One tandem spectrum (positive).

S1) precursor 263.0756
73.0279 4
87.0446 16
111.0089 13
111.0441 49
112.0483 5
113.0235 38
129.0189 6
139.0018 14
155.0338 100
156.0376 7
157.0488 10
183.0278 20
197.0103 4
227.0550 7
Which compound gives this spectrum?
Best ion formula, uncertain: C10H15O8+. (p = 0.69). Retention time: 0.4 min.
Annotated peaks: 73.0279: C3H5O2+; 87.0446: C4H7O2+; 111.0089: C5H3O3+; 111.0441: C6H7O2+; 113.0235: C5H5O3+; 129.0189: C5H5O4+; 155.0338: C7H7O4+; 157.0488: C7H9O4+; 183.0278: C8H7O5+ (C2H8O3 lost); 197.0103: C8H5O6+ (C2H10O2 lost); 227.0550: C10H11O6+ (2 H2O lost)

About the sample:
Instrument: maXis
Material: swab
Dose: low
Dataset: International Space Station Swab Testing - Maxis
Tags: International Space Station, ISS, Swabs, Test
